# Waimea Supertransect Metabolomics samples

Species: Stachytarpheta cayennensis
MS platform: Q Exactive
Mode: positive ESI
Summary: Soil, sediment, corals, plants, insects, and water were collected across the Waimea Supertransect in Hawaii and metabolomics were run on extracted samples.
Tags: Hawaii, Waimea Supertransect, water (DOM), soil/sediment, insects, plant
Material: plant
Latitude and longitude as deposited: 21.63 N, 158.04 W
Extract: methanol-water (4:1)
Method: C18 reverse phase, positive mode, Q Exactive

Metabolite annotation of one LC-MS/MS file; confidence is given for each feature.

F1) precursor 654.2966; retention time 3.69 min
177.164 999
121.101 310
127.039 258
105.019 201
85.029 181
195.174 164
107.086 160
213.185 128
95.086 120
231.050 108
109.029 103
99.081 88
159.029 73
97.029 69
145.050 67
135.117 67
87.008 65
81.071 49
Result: Ion C28H48NO16+, likely [M+NH4]+ of C28H44O16; structure open.
Peak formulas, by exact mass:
  231.050 = C9H11O7+
  213.185 = C13H25O2+
  195.174 = C13H23O+
  177.164 = C13H21+
  159.029 = C6H7O5+
  145.050 = C6H9O4+
  135.117 = C10H15+
  127.039 = C6H7O3+
  121.101 = C9H13+
  109.029 = C6H5O2+
  107.086 = C8H11+
  105.019 = C3H5O4+
  99.081 = C6H11O+
  97.029 = C5H5O2+
  95.086 = C7H11+
  87.008 = C3H3O3+
  85.029 = C4H5O2+
  81.071 = C6H9+

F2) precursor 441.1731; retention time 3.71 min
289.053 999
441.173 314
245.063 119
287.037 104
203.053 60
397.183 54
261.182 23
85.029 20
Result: Ion C19H30NaO10+, likely [M+Na]+ of C19H30O10; structure open.
Ranked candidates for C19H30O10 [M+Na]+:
  CC(C)C1=CC(OC2OC(COC(=O)CC(=O)O)C(O)C(O)C2O)C(C)(O)CC1 0.13
  C=CC(C)(CCC=C(C)CO)OC1OC(COC(=O)CC(=O)O)C(O)C(O)C1O (in silico) 0.03
  none of these 0.84
Peak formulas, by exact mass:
  441.173 = C19H30NaO10+ precursor
  397.183 = C18H30NaO8+ (loss of CO2)
  289.053 = C9H14NaO9+
  287.037 = C9H12NaO9+
  245.063 = C8H14NaO7+
  203.053 = C6H12NaO6+

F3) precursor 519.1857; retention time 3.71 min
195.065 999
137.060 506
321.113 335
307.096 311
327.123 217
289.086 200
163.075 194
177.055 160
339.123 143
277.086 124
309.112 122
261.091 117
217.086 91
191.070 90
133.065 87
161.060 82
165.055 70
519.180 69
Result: Ion formula probably C26H31O11+.
Peak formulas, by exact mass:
  339.123 = C20H19O5+
  327.123 = C19H19O5+
  321.113 = C20H17O4+
  309.112 = C19H17O4+
  307.096 = C19H15O4+
  277.086 = C18H13O3+
  261.091 = C18H13O2+
  217.086 = C13H13O3+
  195.065 = C10H11O4+
  191.070 = C11H11O3+
  177.055 = C10H9O3+
  165.055 = C9H9O3+
  163.075 = C10H11O2+
  161.060 = C10H9O2+
  137.060 = C8H9O2+
  133.065 = C9H9O+

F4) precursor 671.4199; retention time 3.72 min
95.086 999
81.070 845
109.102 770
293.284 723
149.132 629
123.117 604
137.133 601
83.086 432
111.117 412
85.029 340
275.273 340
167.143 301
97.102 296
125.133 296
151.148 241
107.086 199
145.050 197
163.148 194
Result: Ion C32H63O14+, likely [M+H]+ of C32H62O14; structure open.
Peak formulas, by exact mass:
  293.284 = C20H37O+
  275.273 = C20H35+
  167.143 = C11H19O+
  163.148 = C12H19+
  151.148 = C11H19+
  149.132 = C11H17+
  145.050 = C6H9O4+
  137.133 = C10H17+
  125.133 = C9H17+
  123.117 = C9H15+
  111.117 = C8H15+
  109.102 = C8H13+
  107.086 = C8H11+
  97.102 = C7H13+
  95.086 = C7H11+
  85.029 = C4H5O2+
  83.086 = C6H11+
  81.070 = C6H9+

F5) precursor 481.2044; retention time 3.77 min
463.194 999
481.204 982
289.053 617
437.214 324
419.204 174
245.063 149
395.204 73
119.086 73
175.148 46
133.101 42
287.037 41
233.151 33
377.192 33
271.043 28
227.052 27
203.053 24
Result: Ion C22H34NaO10+, likely [M+Na]+ of C22H34O10; structure open.
Ranked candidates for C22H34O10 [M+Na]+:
  CC1=CC(O)CC(C)(C)C1C=CC(C)OC1OC(COC(=O)CC(=O)O)C(O)C(O)C1O (in silico) 0.10
  CC1=C(C=CC(C)O)C(C)(C)CC(OC2OC(COC(=O)CC(=O)O)C(O)C(O)C2O)C1 (in silico) 0.04
  none of these 0.86
Peak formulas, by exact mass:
  481.204 = C22H34NaO10+ precursor
  463.194 = C22H32NaO9+ (loss of H2O)
  419.204 = C21H32NaO7+ (loss of CH2O3)
  395.204 = C19H32NaO7+ (loss of C3H2O3)
  289.053 = C9H14NaO9+
  287.037 = C9H12NaO9+
  245.063 = C8H14NaO7+
  175.148 = C13H19+
  133.101 = C10H13+
  119.086 = C9H11+

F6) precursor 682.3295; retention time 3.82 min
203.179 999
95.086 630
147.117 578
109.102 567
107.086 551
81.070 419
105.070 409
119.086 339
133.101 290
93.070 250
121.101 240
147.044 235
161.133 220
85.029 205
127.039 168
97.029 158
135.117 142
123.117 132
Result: Ion C30H52NO16+, likely [M+NH4]+ of C30H48O16; structure open.
Peak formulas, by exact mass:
  203.179 = C15H23+
  161.133 = C12H17+
  147.117 = C11H15+
  147.044 = C9H7O2+
  135.117 = C10H15+
  133.101 = C10H13+
  127.039 = C6H7O3+
  123.117 = C9H15+
  121.101 = C9H13+
  119.086 = C9H11+
  109.102 = C8H13+
  107.086 = C8H11+
  105.070 = C8H9+
  97.029 = C5H5O2+
  95.086 = C7H11+
  93.070 = C7H9+
  85.029 = C4H5O2+
  81.070 = C6H9+

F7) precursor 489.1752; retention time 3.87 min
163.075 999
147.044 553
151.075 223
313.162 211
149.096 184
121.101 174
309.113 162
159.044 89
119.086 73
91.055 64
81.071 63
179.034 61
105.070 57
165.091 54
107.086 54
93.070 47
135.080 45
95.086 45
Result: Ion formula probably C25H29O10+.
Peak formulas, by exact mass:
  309.113 = C19H17O4+
  179.034 = C9H7O4+
  165.091 = C10H13O2+
  163.075 = C10H11O2+
  159.044 = C10H7O2+
  151.075 = C9H11O2+
  149.096 = C10H13O+
  147.044 = C9H7O2+
  135.080 = C9H11O+
  121.101 = C9H13+
  119.086 = C9H11+
  107.086 = C8H11+
  105.070 = C8H9+
  95.086 = C7H11+
  93.070 = C7H9+
  91.055 = C7H7+
  81.071 = C6H9+

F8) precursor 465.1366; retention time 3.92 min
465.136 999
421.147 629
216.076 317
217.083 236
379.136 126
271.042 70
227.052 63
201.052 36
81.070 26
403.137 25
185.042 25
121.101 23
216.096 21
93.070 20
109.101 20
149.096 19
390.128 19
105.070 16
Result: Ion C20H26NaO11+, likely [M+Na]+ of C20H26O11; structure open.
Ranked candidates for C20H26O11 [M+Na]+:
  CC=Cc1cc(OC)c(OC2OC(COC(=O)CC(=O)O)C(O)C(O)C2O)c(OC)c1 (in silico) 0.18
  none of these 0.82
Peak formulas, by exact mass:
  465.136 = C20H26NaO11+ precursor
  421.147 = C19H26NaO9+ (loss of CO2)
  403.137 = C19H24NaO8+ (loss of CH2O3)
  379.136 = C17H24NaO8+ (loss of C3H2O3)
  271.042 = C9H12NaO8+
  227.052 = C8H12NaO6+
  217.083 = C11H14NaO3+
  216.076 = C11H13NaO3+•
  201.052 = C10H10NaO3+
  81.070 = C6H9+

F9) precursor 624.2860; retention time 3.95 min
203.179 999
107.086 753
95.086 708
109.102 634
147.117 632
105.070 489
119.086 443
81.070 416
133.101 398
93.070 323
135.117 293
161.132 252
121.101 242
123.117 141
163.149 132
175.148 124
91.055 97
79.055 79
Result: Ion C27H46NO15+, likely [M+NH4]+ of C27H42O15; structure open.
Peak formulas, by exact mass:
  203.179 = C15H23+
  175.148 = C13H19+
  163.149 = C12H19+
  161.132 = C12H17+
  147.117 = C11H15+
  135.117 = C10H15+
  133.101 = C10H13+
  123.117 = C9H15+
  121.101 = C9H13+
  119.086 = C9H11+
  109.102 = C8H13+
  107.086 = C8H11+
  105.070 = C8H9+
  95.086 = C7H11+
  93.070 = C7H9+
  91.055 = C7H7+
  81.070 = C6H9+
  79.055 = C6H7+

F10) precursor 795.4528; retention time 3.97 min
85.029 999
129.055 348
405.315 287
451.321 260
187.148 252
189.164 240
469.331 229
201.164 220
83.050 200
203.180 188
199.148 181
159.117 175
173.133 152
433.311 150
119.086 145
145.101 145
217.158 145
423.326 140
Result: Ion C42H67O14+, likely [M+H]+ of C42H66O14; structure open.
Peak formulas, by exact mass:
  469.331 = C30H45O4+
  451.321 = C30H43O3+
  433.311 = C30H41O2+
  423.326 = C29H43O2+
  405.315 = C29H41O+
  217.158 = C15H21O+
  203.180 = C15H23+
  201.164 = C15H21+
  199.148 = C15H19+
  189.164 = C14H21+
  187.148 = C14H19+
  173.133 = C13H17+
  159.117 = C12H15+
  145.101 = C11H13+
  129.055 = C6H9O3+
  119.086 = C9H11+
  85.029 = C4H5O2+
  83.050 = C5H7O+

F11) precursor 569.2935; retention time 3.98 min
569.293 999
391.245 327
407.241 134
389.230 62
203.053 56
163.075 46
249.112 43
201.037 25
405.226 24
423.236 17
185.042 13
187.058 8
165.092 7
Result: Ion C27H46NaO11+, likely [M+Na]+ of C27H46O11; structure open.
Peak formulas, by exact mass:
  569.293 = C27H46NaO11+ precursor
  423.236 = C21H36NaO7+
  407.241 = C21H36NaO6+
  405.226 = C21H34NaO6+
  391.245 = C21H36NaO5+
  389.230 = C21H34NaO5+
  249.112 = C14H17O4+
  203.053 = C6H12NaO6+
  201.037 = C6H10NaO6+
  163.075 = C10H11O2+

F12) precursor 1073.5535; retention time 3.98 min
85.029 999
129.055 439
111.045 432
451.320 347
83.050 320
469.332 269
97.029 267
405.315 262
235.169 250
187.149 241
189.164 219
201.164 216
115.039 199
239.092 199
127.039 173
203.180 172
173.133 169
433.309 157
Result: Ion formula C53H85O22+; adduct and structure open.
Peak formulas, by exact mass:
  469.332 = C30H45O4+
  433.309 = C30H41O2+
  405.315 = C29H41O+
  239.092 = C12H15O5+
  235.169 = C15H23O2+
  203.180 = C15H23+
  201.164 = C15H21+
  189.164 = C14H21+
  187.149 = C14H19+
  173.133 = C13H17+
  129.055 = C6H9O3+
  127.039 = C6H7O3+
  115.039 = C5H7O3+
  111.045 = C6H7O2+
  97.029 = C5H5O2+
  85.029 = C4H5O2+
  83.050 = C5H7O+

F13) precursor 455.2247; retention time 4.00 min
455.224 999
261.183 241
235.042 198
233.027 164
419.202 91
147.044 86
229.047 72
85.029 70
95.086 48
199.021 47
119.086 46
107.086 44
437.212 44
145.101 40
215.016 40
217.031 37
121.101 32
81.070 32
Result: Ion C21H36NaO9+, likely [M+Na]+ of C21H36O9; structure open.
Peak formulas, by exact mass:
  455.224 = C21H36NaO9+ precursor
  261.183 = C15H26NaO2+
  235.042 = C6H12NaO8+
  233.027 = C6H10NaO8+
  217.031 = C6H10NaO7+
  215.016 = C6H8NaO7+
  199.021 = C6H8NaO6+
  147.044 = C9H7O2+
  145.101 = C11H13+
  121.101 = C9H13+
  119.086 = C9H11+
  107.086 = C8H11+
  95.086 = C7H11+
  85.029 = C4H5O2+
  81.070 = C6H9+

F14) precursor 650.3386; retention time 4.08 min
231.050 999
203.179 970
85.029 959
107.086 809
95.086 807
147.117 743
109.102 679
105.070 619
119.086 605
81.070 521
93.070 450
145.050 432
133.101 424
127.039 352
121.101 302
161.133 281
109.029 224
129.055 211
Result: Ion C30H52NO14+, likely [M+NH4]+ of C30H48O14; structure open.
Peak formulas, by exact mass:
  231.050 = C9H11O7+
  203.179 = C15H23+
  161.133 = C12H17+
  147.117 = C11H15+
  145.050 = C6H9O4+
  133.101 = C10H13+
  129.055 = C6H9O3+
  127.039 = C6H7O3+
  121.101 = C9H13+
  119.086 = C9H11+
  109.102 = C8H13+
  109.029 = C6H5O2+
  107.086 = C8H11+
  105.070 = C8H9+
  95.086 = C7H11+
  93.070 = C7H9+
  85.029 = C4H5O2+
  81.070 = C6H9+

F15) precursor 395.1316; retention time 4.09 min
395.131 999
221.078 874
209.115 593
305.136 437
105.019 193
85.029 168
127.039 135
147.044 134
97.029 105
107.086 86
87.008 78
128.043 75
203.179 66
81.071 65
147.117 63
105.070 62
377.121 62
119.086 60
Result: Ion C17H24NaO9+, likely [M+Na]+ of C17H24O9; structure open.
Peak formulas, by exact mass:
  395.131 = C17H24NaO9+ precursor
  377.121 = C17H22NaO8+ (loss of H2O)
  305.136 = C15H22NaO5+ (loss of C2H2O4)
  221.078 = C10H14NaO4+
  209.115 = C10H18NaO3+
  147.117 = C11H15+
  147.044 = C9H7O2+
  127.039 = C6H7O3+
  119.086 = C9H11+
  107.086 = C8H11+
  105.070 = C8H9+
  105.019 = C3H5O4+
  97.029 = C5H5O2+
  87.008 = C3H3O3+
  85.029 = C4H5O2+
  81.071 = C6H9+

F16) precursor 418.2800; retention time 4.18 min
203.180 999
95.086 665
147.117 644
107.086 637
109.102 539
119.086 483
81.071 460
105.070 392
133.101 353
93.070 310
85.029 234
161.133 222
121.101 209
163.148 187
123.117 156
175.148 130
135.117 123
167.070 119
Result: Ion C21H40NO7+, likely [M+NH4]+ of C21H36O7; structure open. Likely class: Prenol lipids.
Peak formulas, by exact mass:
  203.180 = C15H23+
  175.148 = C13H19+
  167.070 = C9H11O3+
  163.148 = C12H19+
  161.133 = C12H17+
  147.117 = C11H15+
  135.117 = C10H15+
  133.101 = C10H13+
  123.117 = C9H15+
  121.101 = C9H13+
  119.086 = C9H11+
  109.102 = C8H13+
  107.086 = C8H11+
  105.070 = C8H9+
  95.086 = C7H11+
  93.070 = C7H9+
  85.029 = C4H5O2+
  81.071 = C6H9+

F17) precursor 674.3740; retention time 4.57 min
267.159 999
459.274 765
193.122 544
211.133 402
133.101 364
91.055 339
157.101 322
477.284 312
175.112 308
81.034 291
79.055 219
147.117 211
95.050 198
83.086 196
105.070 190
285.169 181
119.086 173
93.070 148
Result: Ion C33H56NO13+, likely [M+NH4]+ of C33H52O13; structure open.
Peak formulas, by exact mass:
  477.284 = C27H41O7+
  267.159 = C15H23O4+
  211.133 = C12H19O3+
  193.122 = C12H17O2+
  175.112 = C12H15O+
  157.101 = C12H13+
  147.117 = C11H15+
  133.101 = C10H13+
  119.086 = C9H11+
  105.070 = C8H9+
  95.050 = C6H7O+
  93.070 = C7H9+
  91.055 = C7H7+
  83.086 = C6H11+
  81.034 = C5H5O+
  79.055 = C6H7+

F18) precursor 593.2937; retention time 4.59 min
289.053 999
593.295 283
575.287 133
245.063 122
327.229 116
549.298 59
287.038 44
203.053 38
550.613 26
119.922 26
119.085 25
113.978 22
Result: Ion C29H46NaO11+, likely [M+Na]+ of C29H46O11; structure open.
Peak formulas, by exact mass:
  593.295 = C29H46NaO11+ precursor
  327.229 = C20H32NaO2+
  289.053 = C9H14NaO9+
  287.038 = C9H12NaO9+
  245.063 = C8H14NaO7+

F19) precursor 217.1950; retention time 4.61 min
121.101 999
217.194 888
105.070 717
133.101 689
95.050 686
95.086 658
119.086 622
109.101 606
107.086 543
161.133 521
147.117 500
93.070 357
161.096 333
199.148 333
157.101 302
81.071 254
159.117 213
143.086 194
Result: Ion formula C16H25+; adduct and structure open.
Peak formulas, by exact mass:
  217.194 = C16H25+ precursor
  161.133 = C12H17+ (loss of C4H8)
  159.117 = C12H15+ (loss of C4H10)
  147.117 = C11H15+ (loss of C5H10)
  133.101 = C10H13+ (loss of C6H12)
  121.101 = C9H13+ (loss of C7H12)
  119.086 = C9H11+ (loss of C7H14)
  109.101 = C8H13+
  107.086 = C8H11+
  105.070 = C8H9+
  95.086 = C7H11+
  93.070 = C7H9+
  81.071 = C6H9+

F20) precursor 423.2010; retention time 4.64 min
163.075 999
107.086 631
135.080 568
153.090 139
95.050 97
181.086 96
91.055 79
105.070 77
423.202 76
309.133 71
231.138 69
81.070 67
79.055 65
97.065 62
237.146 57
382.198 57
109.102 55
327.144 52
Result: Ion formula C22H31O8+; adduct and structure open.
Peak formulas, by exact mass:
  423.202 = C22H31O8+ precursor
  327.144 = C16H23O7+ (loss of C6H8O)
  309.133 = C16H21O6+
  231.138 = C15H19O2+
  181.086 = C10H13O3+
  163.075 = C10H11O2+
  153.090 = C9H13O2+
  135.080 = C9H11O+
  109.102 = C8H13+
  107.086 = C8H11+
  105.070 = C8H9+
  97.065 = C6H9O+
  95.050 = C6H7O+
  91.055 = C7H7+
  81.070 = C6H9+
  79.055 = C6H7+
